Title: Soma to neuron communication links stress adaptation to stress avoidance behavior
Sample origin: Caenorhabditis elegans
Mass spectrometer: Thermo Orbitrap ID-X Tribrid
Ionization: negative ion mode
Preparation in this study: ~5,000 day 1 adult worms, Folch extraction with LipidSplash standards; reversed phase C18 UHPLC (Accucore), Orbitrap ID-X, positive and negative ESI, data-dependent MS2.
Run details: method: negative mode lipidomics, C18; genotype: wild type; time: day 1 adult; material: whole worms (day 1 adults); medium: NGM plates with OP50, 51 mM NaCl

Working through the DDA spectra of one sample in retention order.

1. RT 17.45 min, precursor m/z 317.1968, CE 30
317.200 = 24 [precursor]
251.051 = 15
144.845 = 12
123.966 = 12
99.045 = 47 [C5H7O2-]
87.009 = 39 [C3H3O3-]
59.014 = 100 [C2H3O2-]
57.034 = 35 [C3H5O-]
Result: Composition C16H29O6-; not identified further.

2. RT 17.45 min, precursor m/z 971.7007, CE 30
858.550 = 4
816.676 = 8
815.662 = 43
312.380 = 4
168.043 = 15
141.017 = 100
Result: Not annotated.

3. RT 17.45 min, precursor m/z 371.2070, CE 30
371.211 = 29 [precursor]
145.128 = 17
143.187 = 18
99.045 = 17 [C5H7O2-]
74.012 = 17
59.014 = 100 [C2H3O2-]
Result: Composition C19H31O7-; not identified further.

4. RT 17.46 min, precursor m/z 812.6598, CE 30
812.662 = 44 [precursor]
780.606 = 8
651.606 = 7 [C45H79O2-]
650.610 = 57 [C41H80NO4-]
633.606 = 14
632.599 = 100 [C41H78NO3-]
632.488 = 2
408.384 = 19 [C26H50NO2-]
383.354 = 10
365.346 = 5
337.348 = 13 [C23H45O-]
294.243 = 4 [C18H32NO2-]
281.251 = 3
277.215 = 3
266.248 = 19 [C17H32NO-]
225.223 = 5 [C15H29O-]
179.057 = 13 [C6H11O6-]
161.047 = 7
149.047 = 4
143.035 = 6 [C6H7O4-]
131.035 = 5 [C5H7O4-]
119.035 = 54 [C4H7O4-]
113.024 = 31 [C5H5O3-]
101.024 = 68 [C4H5O3-]
95.014 = 5 [C5H3O2-]
89.990 = 3
89.024 = 75 [C3H5O3-]
88.041 = 4
87.009 = 3
85.030 = 5 [C4H5O2-]
Result: [M-H]- of HexCer 41:1;O3, C47H91NO9.

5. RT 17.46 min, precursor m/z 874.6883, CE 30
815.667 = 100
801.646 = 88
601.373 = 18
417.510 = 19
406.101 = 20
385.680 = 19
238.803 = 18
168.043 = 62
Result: Unassigned.

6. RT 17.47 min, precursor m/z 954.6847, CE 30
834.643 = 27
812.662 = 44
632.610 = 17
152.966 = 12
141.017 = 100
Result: No annotation.

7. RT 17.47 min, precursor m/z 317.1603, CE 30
317.160 = 37 [precursor]
235.975 = 29
143.071 = 22 [C7H11O3-]
113.869 = 14
113.060 = 22 [C6H9O2-]
99.045 = 70 [C5H7O2-]
95.050 = 20 [C6H7O-]
87.045 = 21 [C4H7O2-]
87.009 = 34 [C3H3O3-]
59.014 = 100 [C2H3O2-]
57.035 = 41 [C3H5O-]
52.943 = 15
Result: Composition C15H25O7-; not identified further.

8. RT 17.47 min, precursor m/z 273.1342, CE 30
273.135 = 100 [precursor]
251.025 = 18
235.807 = 18
213.076 = 88 [C10H13O5- (loss of C3H8O)]
127.040 = 25 [C6H7O3-]
87.009 = 55 [C3H3O3-]
59.014 = 81 [C2H3O2-]
57.035 = 16 [C3H5O-]
51.022 = 18
Result: Composition C13H21O6-; not identified further.

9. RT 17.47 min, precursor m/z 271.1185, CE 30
271.119 = 100 [precursor]
218.131 = 25
178.067 = 23
88.999 = 24
87.009 = 50 [C3H3O3-]
59.014 = 46 [C2H3O2-]
57.035 = 26 [C3H5O-]
Result: Composition C13H19O6-; not identified further.

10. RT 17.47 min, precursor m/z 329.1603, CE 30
329.161 = 81 [precursor]
188.241 = 21
87.009 = 39 [C3H3O3-]
70.065 = 21
59.014 = 100 [C2H3O2-]
57.035 = 29 [C3H5O-]
Result: Composition C16H25O7-; not identified further.

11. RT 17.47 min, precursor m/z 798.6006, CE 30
697.156 = 3
538.385 = 5
537.373 = 5
341.331 = 20
340.330 = 38
339.327 = 30 [C22H43O2-]
295.263 = 5 [C19H35O2-]
281.240 = 34
280.236 = 100
279.233 = 93 [C18H31O2-]
269.251 = 3
174.200 = 3
169.132 = 3
140.011 = 5 [C2H7NO4P-]
Result: PE 18:2_22:0, C45H86NO8P, [M-H]-; phosphatidylethanolamine by its class-specific fragments.

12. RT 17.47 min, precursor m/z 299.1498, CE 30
299.149 = 95 [precursor]
295.936 = 22
244.143 = 24
217.003 = 77
113.061 = 28 [C6H9O2-]
87.009 = 39 [C3H3O3-]
59.014 = 100 [C2H3O2-]
57.035 = 33 [C3H5O-]
Result: Composition C15H23O6-; not identified further. This ion alone may not settle the call.

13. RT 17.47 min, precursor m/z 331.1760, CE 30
331.178 = 16 [precursor]
271.120 = 15
260.168 = 8
113.061 = 8 [C6H9O2-]
95.049 = 7
87.009 = 11 [C3H3O3-]
59.014 = 100 [C2H3O2-]
Result: Composition C16H27O7-; not identified further.

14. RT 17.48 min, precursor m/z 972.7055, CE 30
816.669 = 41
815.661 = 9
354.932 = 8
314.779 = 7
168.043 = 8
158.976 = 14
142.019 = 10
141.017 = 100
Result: Unassigned.

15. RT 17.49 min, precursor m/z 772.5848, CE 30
772.589 = 17 [precursor]
522.356 = 4
504.347 = 1
326.314 = 2
325.311 = 32 [C21H41O2-]
311.292 = 6
310.283 = 5
309.280 = 6 [C20H37O2-]
297.278 = 4
296.268 = 3
295.264 = 11 [C19H35O2-]
281.248 = 14 [C18H33O2-]
268.236 = 6
267.233 = 100 [C17H31O2-]
253.217 = 2
196.038 = 3
140.012 = 5 [C2H7NO4P-]
Result: Fragments are those of a phosphatidylethanolamine. Mass fits PE 17:1_21:0, C43H84NO8P, as [M-H]-. Double-bond positions are not determined.

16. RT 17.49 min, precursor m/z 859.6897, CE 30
786.660 = 19
785.654 = 100 [C45H90N2O6P- (loss of C3H6O2)]
303.156 = 2
168.043 = 20 [C4H11NO4P-]
159.016 = 2
Result: [M+CH3COO]- of SM 41:1;O2, C46H93N2O6P.

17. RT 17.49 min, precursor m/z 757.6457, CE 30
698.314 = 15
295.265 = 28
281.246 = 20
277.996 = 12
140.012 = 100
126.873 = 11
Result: No confident match or formula.

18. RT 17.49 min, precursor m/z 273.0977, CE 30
273.098 = 59 [precursor]
225.846 = 23
213.077 = 89 [C10H13O5- (loss of C2H4O2)]
169.088 = 29 [C9H13O3-]
162.868 = 27
100.991 = 21
87.009 = 48 [C3H3O3-]
59.014 = 100 [C2H3O2-]
57.034 = 31 [C3H5O-]
Result: Composition C12H17O7-; not identified further.
